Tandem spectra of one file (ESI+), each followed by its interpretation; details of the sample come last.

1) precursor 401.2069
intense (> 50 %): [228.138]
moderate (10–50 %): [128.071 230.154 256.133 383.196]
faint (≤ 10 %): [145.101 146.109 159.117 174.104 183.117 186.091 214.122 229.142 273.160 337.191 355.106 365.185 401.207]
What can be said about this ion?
Ion C22H29N2O5+, likely [M+H]+ of C22H28N2O5; structure open. RT 4.3 min.
Peak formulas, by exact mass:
- 401.207 precursor
- 383.196 C22H27N2O4+
- 365.185 C22H25N2O3+
- 337.191 C21H25N2O2+
- 273.160 C16H21N2O2+
- 256.133 C16H18NO2+
- 230.154 C15H20NO+
- 228.138 C15H18NO+
- 214.122 C14H16NO+
- 186.091 C12H12NO+
- 183.117 C14H15+
- 159.117 C12H15+
- 145.101 C11H13+
- 128.071 C6H10NO2+

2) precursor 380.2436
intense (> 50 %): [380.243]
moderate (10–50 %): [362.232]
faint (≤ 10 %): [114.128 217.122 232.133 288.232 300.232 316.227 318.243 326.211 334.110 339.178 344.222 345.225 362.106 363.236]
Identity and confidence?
The ion is C21H34NO5+. RT 4.3 min.
Peak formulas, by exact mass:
- 380.243 precursor
- 362.232 C21H32NO4+
- 344.222 C21H30NO3+
- 326.211 C21H28NO2+
- 318.243 C20H32NO2+
- 316.227 C20H30NO2+
- 300.232 C20H30NO+
- 288.232 C19H30NO+
- 232.133 C14H18NO2+
- 217.122 C14H17O2+
- 114.128 C7H16N+

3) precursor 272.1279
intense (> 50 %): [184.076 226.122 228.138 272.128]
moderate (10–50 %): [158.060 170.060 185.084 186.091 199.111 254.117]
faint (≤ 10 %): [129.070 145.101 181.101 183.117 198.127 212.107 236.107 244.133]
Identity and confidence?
Precursor ion composition C16H18NO3+; no structure assigned. RT 4.4 min.
Peak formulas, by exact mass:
- 272.128 precursor
- 254.117 C16H16NO2+
- 244.133 C15H18NO2+
- 236.107 C16H14NO+
- 228.138 C15H18NO+
- 226.122 C15H16NO+
- 212.107 C14H14NO+
- 199.111 C14H15O+
- 198.127 C14H16N+
- 186.091 C12H12NO+
- 185.084 C12H11NO+•
- 184.076 C12H10NO+
- 183.117 C14H15+
- 181.101 C14H13+
- 170.060 C11H8NO+
- 158.060 C10H8NO+
- 145.101 C11H13+
- 129.070 C10H9+

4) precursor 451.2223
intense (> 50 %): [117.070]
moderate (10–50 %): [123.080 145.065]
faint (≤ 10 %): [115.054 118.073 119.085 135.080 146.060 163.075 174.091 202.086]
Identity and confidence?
The ion is C26H31N2O5+. RT 4.4 min.
Peak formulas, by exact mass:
- 202.086 C12H12NO2+
- 174.091 C11H12NO+
- 163.075 C10H11O2+
- 146.060 C9H8NO+
- 145.065 C10H9O+
- 135.080 C9H11O+
- 119.085 C9H11+
- 117.070 C9H9+
- 115.054 C9H7+

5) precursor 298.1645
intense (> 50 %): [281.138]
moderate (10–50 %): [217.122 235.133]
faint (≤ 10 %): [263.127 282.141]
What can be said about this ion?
Ion C15H24NO5+, likely [M+NH4]+ of C15H20O5; structure open. RT 4.4 min.
Peak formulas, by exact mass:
- 281.138 C15H21O5+
- 263.127 C15H19O4+
- 235.133 C14H19O3+
- 217.122 C14H17O2+

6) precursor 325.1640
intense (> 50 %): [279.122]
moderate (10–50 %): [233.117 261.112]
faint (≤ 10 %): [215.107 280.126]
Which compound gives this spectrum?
Ion C17H25O6+, likely [M+H]+ of C17H24O6; structure open. RT 4.4 min.
Peak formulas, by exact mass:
- 279.122 C15H19O5+
- 261.112 C15H17O4+
- 233.117 C14H17O3+
- 215.107 C14H15O2+

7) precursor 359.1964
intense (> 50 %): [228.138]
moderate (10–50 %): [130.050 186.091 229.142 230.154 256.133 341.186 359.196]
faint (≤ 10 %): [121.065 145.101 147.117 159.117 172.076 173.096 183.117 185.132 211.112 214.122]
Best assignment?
The ion is C20H27N2O4+. RT 4.4 min.
Peak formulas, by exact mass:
- 359.196 precursor
- 341.186 C20H25N2O3+
- 256.133 C16H18NO2+
- 230.154 C15H20NO+
- 228.138 C15H18NO+
- 214.122 C14H16NO+
- 211.112 C15H15O+
- 186.091 C12H12NO+
- 185.132 C14H17+
- 183.117 C14H15+
- 173.096 C12H13O+
- 172.076 C11H10NO+
- 159.117 C12H15+
- 147.117 C11H15+
- 145.101 C11H13+
- 130.050 C5H8NO3+
- 121.065 C8H9O+

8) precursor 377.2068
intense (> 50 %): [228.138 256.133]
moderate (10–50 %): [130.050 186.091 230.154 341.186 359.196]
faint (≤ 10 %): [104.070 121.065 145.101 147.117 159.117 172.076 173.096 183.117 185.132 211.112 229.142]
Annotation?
Ion C20H29N2O5+, likely [M+H]+ of C20H28N2O5; structure open. RT 4.4 min.
Peak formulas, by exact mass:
- 359.196 C20H27N2O4+
- 341.186 C20H25N2O3+
- 256.133 C16H18NO2+
- 230.154 C15H20NO+
- 228.138 C15H18NO+
- 211.112 C15H15O+
- 186.091 C12H12NO+
- 185.132 C14H17+
- 183.117 C14H15+
- 173.096 C12H13O+
- 172.076 C11H10NO+
- 159.117 C12H15+
- 147.117 C11H15+
- 145.101 C11H13+
- 130.050 C5H8NO3+
- 121.065 C8H9O+
- 104.070 C4H10NO2+

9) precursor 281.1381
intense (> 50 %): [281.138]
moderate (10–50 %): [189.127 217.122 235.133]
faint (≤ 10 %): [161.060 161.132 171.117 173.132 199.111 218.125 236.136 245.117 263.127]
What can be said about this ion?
The ion is C15H21O5+. RT 4.4 min.
Peak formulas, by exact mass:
- 281.138 precursor
- 263.127 C15H19O4+
- 245.117 C15H17O3+
- 235.133 C14H19O3+
- 217.122 C14H17O2+
- 199.111 C14H15O+
- 189.127 C13H17O+
- 173.132 C13H17+
- 171.117 C13H15+
- 161.132 C12H17+
- 161.060 C10H9O2+

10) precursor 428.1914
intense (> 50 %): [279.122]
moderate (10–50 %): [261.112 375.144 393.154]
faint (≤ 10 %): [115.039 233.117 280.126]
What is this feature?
Ion C20H30NO9+, likely [M+NH4]+ of C20H26O9; structure open. RT 4.4 min.
Peak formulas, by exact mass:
- 393.154 C20H25O8+
- 375.144 C20H23O7+
- 279.122 C15H19O5+
- 261.112 C15H17O4+
- 233.117 C14H17O3+
- 115.039 C5H7O3+

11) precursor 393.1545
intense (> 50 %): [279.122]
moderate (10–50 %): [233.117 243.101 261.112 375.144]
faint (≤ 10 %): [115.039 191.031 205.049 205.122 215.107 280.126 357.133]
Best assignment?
The ion is C20H25O8+. Co-elutes with scan 10, which gives this ion as a fragment: possibly formed in the source. RT 4.4 min.
Peak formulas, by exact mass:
- 375.144 C20H23O7+
- 357.133 C20H21O6+
- 279.122 C15H19O5+
- 261.112 C15H17O4+
- 243.101 C15H15O3+
- 233.117 C14H17O3+
- 215.107 C14H15O2+
- 205.122 C13H17O2+
- 205.049 C11H9O4+
- 115.039 C5H7O3+

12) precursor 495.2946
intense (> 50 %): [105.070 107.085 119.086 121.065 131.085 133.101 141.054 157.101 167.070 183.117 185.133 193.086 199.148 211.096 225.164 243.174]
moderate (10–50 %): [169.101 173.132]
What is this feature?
The ion is C27H43O8+. RT 4.4 min.
Peak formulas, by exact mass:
- 243.174 C17H23O+
- 225.164 C17H21+
- 211.096 C11H15O4+
- 199.148 C15H19+
- 193.086 C11H13O3+
- 185.133 C14H17+
- 183.117 C14H15+
- 173.132 C13H17+
- 169.101 C13H13+
- 167.070 C9H11O3+
- 157.101 C12H13+
- 141.054 C7H9O3+
- 133.101 C10H13+
- 131.085 C10H11+
- 121.065 C8H9O+
- 119.086 C9H11+
- 107.085 C8H11+
- 105.070 C8H9+

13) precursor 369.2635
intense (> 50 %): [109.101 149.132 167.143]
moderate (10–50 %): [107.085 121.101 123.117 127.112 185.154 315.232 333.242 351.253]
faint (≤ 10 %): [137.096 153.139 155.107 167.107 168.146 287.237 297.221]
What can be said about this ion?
Ion C21H37O5+, likely [M+H]+ of C21H36O5; structure open. RT 4.5 min.
Chance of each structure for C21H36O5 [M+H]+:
- CCC1OC(=O)C(C)C(O)C(C)C(O)C(C)CC(C)C(=O)C(C)=CC1C (42%)
- CC1CC(C)C(O)C(C)C(=O)OC(C)C(C)C(C)C(C)C(=O)C2(CO2)C1 (3%)
- CCC1OC(=O)C(C)CC(C)C(=O)C(C)CC(C)C(=O)C(C)C(O)C1C (in silico) (3%)
- other (52%)
Peak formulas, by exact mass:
- 351.253 C21H35O4+
- 333.242 C21H33O3+
- 315.232 C21H31O2+
- 297.221 C21H29O+
- 287.237 C20H31O+
- 185.154 C11H21O2+
- 167.143 C11H19O+
- 167.107 C10H15O2+
- 155.107 C9H15O2+
- 149.132 C11H17+
- 137.096 C9H13O+
- 127.112 C8H15O+
- 123.117 C9H15+
- 121.101 C9H13+
- 109.101 C8H13+
- 107.085 C8H11+

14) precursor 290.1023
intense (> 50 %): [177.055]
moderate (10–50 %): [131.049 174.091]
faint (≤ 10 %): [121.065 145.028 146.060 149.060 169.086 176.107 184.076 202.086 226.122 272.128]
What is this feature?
Ion C15H16NO5+, likely [M+H]+ of C15H15NO5; structure open. RT 4.5 min.
Chance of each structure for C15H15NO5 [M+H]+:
- COc1cc(C=CC(=O)NC2=C(O)CCC2=O)ccc1O (9%)
- Cc1cc(=O)oc2cc(OC3(CC(=O)O)CNC3)ccc12 (5%)
- other (86%)
Peak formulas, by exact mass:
- 202.086 C12H12NO2+
- 184.076 C12H10NO+
- 177.055 C10H9O3+
- 176.107 C11H14NO+
- 174.091 C11H12NO+
- 169.086 C9H13O3+
- 149.060 C9H9O2+
- 146.060 C9H8NO+
- 145.028 C9H5O2+
- 131.049 C9H7O+
- 121.065 C8H9O+

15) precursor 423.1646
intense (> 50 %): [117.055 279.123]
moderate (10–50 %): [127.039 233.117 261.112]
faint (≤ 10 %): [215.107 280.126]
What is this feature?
Formula only (level 4): C21H26O9, [M+H]+. RT 4.5 min.
Peak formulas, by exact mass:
- 279.123 C15H19O5+
- 261.112 C15H17O4+
- 233.117 C14H17O3+
- 215.107 C14H15O2+
- 127.039 C6H7O3+
- 117.055 C5H9O3+

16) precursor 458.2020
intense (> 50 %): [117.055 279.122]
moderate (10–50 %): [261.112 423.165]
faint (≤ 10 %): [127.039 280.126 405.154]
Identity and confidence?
Ion C21H32NO10+, likely [M+NH4]+ of C21H28O10; structure open. RT 4.5 min.
Peak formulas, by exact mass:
- 423.165 C21H27O9+
- 405.154 C21H25O8+
- 279.122 C15H19O5+
- 261.112 C15H17O4+
- 127.039 C6H7O3+
- 117.055 C5H9O3+

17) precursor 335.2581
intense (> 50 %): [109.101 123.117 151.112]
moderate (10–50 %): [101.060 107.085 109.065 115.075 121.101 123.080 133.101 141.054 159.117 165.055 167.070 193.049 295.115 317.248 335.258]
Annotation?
The ion is C21H35O3+. RT 4.5 min.
Peak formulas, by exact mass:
- 335.258 precursor
- 317.248 C21H33O2+
- 167.070 C9H11O3+
- 165.055 C9H9O3+
- 159.117 C12H15+
- 151.112 C10H15O+
- 141.054 C7H9O3+
- 133.101 C10H13+
- 123.117 C9H15+
- 121.101 C9H13+
- 115.075 C6H11O2+
- 109.101 C8H13+
- 109.065 C7H9O+
- 107.085 C8H11+
- 101.060 C5H9O2+

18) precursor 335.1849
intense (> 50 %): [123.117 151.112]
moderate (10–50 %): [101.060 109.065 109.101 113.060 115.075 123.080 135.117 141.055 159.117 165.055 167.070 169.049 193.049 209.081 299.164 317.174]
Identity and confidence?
The ion is C19H27O5+. RT 4.6 min.
Peak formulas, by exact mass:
- 317.174 C19H25O4+
- 299.164 C19H23O3+
- 209.081 C11H13O4+
- 193.049 C10H9O4+
- 169.049 C8H9O4+
- 167.070 C9H11O3+
- 165.055 C9H9O3+
- 159.117 C12H15+
- 151.112 C10H15O+
- 141.055 C7H9O3+
- 135.117 C10H15+
- 123.117 C9H15+
- 115.075 C6H11O2+
- 113.060 C6H9O2+
- 109.101 C8H13+
- 109.065 C7H9O+
- 101.060 C5H9O2+

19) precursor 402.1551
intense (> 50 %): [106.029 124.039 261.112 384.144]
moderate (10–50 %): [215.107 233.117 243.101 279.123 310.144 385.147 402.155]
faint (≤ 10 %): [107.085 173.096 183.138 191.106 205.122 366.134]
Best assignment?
Level 4: C21H23NO7 | [M+H]+. RT 4.7 min.
Peak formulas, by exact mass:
- 402.155 precursor
- 384.144 C21H22NO6+
- 366.134 C21H20NO5+
- 310.144 C19H20NO3+
- 279.123 C15H19O5+
- 261.112 C15H17O4+
- 243.101 C15H15O3+
- 233.117 C14H17O3+
- 215.107 C14H15O2+
- 205.122 C13H17O2+
- 191.106 C12H15O2+
- 183.138 C11H19O2+
- 173.096 C12H13O+
- 124.039 C6H6NO2+
- 107.085 C8H11+
- 106.029 C6H4NO+

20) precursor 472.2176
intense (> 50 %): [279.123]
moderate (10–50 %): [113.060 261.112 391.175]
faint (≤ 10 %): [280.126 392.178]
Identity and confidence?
Ion C22H34NO10+, likely [M+NH4]+ of C22H30O10; structure open. RT 4.7 min.
Peak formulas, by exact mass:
- 391.175 C21H27O7+
- 279.123 C15H19O5+
- 261.112 C15H17O4+
- 113.060 C6H9O2+

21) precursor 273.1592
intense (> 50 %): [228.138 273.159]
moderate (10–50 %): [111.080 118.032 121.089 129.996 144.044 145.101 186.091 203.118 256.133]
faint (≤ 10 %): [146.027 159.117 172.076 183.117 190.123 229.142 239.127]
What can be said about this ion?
The ion is C16H21N2O2+. RT 4.7 min.
Peak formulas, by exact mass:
- 273.159 precursor
- 256.133 C16H18NO2+
- 228.138 C15H18NO+
- 203.118 C12H15N2O+
- 190.123 C12H16NO+
- 186.091 C12H12NO+
- 183.117 C14H15+
- 172.076 C11H10NO+
- 159.117 C12H15+
- 145.101 C11H13+
- 144.044 C9H6NO+
- 121.089 C8H11N+•
- 111.080 C7H11O+

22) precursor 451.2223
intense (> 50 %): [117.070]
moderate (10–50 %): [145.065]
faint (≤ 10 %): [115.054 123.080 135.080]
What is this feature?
The ion is C26H31N2O5+. RT 4.8 min.
Peak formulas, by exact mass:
- 145.065 C10H9O+
- 135.080 C9H11O+
- 117.070 C9H9+
- 115.054 C9H7+

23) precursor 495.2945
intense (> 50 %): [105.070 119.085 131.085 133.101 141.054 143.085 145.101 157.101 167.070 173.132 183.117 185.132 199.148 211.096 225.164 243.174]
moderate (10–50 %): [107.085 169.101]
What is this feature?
The ion is C27H43O8+. RT 4.8 min.
Peak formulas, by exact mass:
- 243.174 C17H23O+
- 225.164 C17H21+
- 211.096 C11H15O4+
- 199.148 C15H19+
- 185.132 C14H17+
- 183.117 C14H15+
- 173.132 C13H17+
- 169.101 C13H13+
- 167.070 C9H11O3+
- 157.101 C12H13+
- 145.101 C11H13+
- 143.085 C11H11+
- 141.054 C7H9O3+
- 133.101 C10H13+
- 131.085 C10H11+
- 119.085 C9H11+
- 107.085 C8H11+
- 105.070 C8H9+

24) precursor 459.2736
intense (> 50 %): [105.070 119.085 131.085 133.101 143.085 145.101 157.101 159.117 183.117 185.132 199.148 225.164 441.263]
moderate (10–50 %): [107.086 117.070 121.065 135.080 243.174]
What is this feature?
The ion is C27H39O6+. RT 4.8 min.
Peak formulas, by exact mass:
- 441.263 C27H37O5+
- 243.174 C17H23O+
- 225.164 C17H21+
- 199.148 C15H19+
- 185.132 C14H17+
- 183.117 C14H15+
- 159.117 C12H15+
- 157.101 C12H13+
- 145.101 C11H13+
- 143.085 C11H11+
- 135.080 C9H11O+
- 133.101 C10H13+
- 131.085 C10H11+
- 121.065 C8H9O+
- 119.085 C9H11+
- 117.070 C9H9+
- 107.086 C8H11+
- 105.070 C8H9+

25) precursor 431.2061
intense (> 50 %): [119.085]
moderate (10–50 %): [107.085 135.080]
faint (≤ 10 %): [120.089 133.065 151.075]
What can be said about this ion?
Best ion formula, uncertain: C24H31O7+. RT 4.9 min.
Peak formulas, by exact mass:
- 151.075 C9H11O2+
- 135.080 C9H11O+
- 133.065 C9H9O+
- 119.085 C9H11+
- 107.085 C8H11+

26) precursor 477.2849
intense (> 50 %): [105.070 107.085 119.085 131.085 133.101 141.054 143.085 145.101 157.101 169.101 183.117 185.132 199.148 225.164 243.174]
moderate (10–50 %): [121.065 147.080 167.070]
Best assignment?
The ion is C27H41O7+. RT 4.9 min.
Peak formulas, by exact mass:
- 243.174 C17H23O+
- 225.164 C17H21+
- 199.148 C15H19+
- 185.132 C14H17+
- 183.117 C14H15+
- 169.101 C13H13+
- 167.070 C9H11O3+
- 157.101 C12H13+
- 147.080 C10H11O+
- 145.101 C11H13+
- 143.085 C11H11+
- 141.054 C7H9O3+
- 133.101 C10H13+
- 131.085 C10H11+
- 121.065 C8H9O+
- 119.085 C9H11+
- 107.085 C8H11+
- 105.070 C8H9+

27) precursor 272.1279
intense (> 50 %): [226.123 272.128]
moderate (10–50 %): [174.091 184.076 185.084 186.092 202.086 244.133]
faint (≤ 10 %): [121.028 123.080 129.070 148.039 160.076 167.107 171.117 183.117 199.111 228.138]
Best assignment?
Formula C16H17NO3 ([M+H]+), rings plus double bonds: 9. No structure assigned. RT 4.9 min.
Peak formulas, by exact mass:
- 272.128 precursor
- 244.133 C15H18NO2+
- 228.138 C15H18NO+
- 226.123 C15H16NO+
- 202.086 C12H12NO2+
- 199.111 C14H15O+
- 186.092 C12H12NO+
- 185.084 C12H11NO+•
- 184.076 C12H10NO+
- 183.117 C14H15+
- 174.091 C11H12NO+
- 171.117 C13H15+
- 167.107 C10H15O2+
- 160.076 C10H10NO+
- 148.039 C8H6NO2+
- 129.070 C10H9+
- 121.028 C7H5O2+

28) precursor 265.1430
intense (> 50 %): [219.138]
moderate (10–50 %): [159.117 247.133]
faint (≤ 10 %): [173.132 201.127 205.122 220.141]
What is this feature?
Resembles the [M+H]+ spectrum of 8,9-epoxy-14-oxo-germacra-1,10E,4,5Z,7,11-trienolide (C=C1C(=O)OC2C=C(C)CCC=C(C=O)C3OC3C12, m/z 261.1121); the precursor differs by +H4. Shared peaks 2, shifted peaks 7. Formula C15H20O4, [M+H]+. The formula is firmer than the structure. RT 4.9 min.
Peak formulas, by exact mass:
- 247.133 C15H19O3+
- 219.138 C14H19O2+
- 205.122 C13H17O2+
- 201.127 C14H17O+
- 173.132 C13H17+
- 159.117 C12H15+

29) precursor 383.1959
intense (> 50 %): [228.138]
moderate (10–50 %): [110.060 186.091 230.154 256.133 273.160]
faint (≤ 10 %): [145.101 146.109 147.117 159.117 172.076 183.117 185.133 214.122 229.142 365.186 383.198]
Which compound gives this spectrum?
Ion C22H27N2O4+, likely [M+H]+ of C22H26N2O4; structure open. RT 4.9 min.
Peak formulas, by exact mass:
- 383.198 precursor
- 365.186 C22H25N2O3+
- 273.160 C16H21N2O2+
- 256.133 C16H18NO2+
- 230.154 C15H20NO+
- 228.138 C15H18NO+
- 214.122 C14H16NO+
- 186.091 C12H12NO+
- 185.133 C14H17+
- 183.117 C14H15+
- 172.076 C11H10NO+
- 159.117 C12H15+
- 147.117 C11H15+
- 145.101 C11H13+
- 110.060 C6H8NO+

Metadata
Organism or sample type: Streptomyces sp.
Mass spectrometer: Q Exactive
Study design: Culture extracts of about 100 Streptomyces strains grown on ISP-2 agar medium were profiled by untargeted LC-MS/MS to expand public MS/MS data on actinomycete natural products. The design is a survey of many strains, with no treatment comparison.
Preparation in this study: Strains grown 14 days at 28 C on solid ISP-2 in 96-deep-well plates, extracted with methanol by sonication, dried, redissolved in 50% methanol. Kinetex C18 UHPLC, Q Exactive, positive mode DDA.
Run details: medium: ISP-2 agar; material: culture extract; extract: methanol; method: C18 reversed phase, positive mode DDA, Q Exactive; time: 14 days
Data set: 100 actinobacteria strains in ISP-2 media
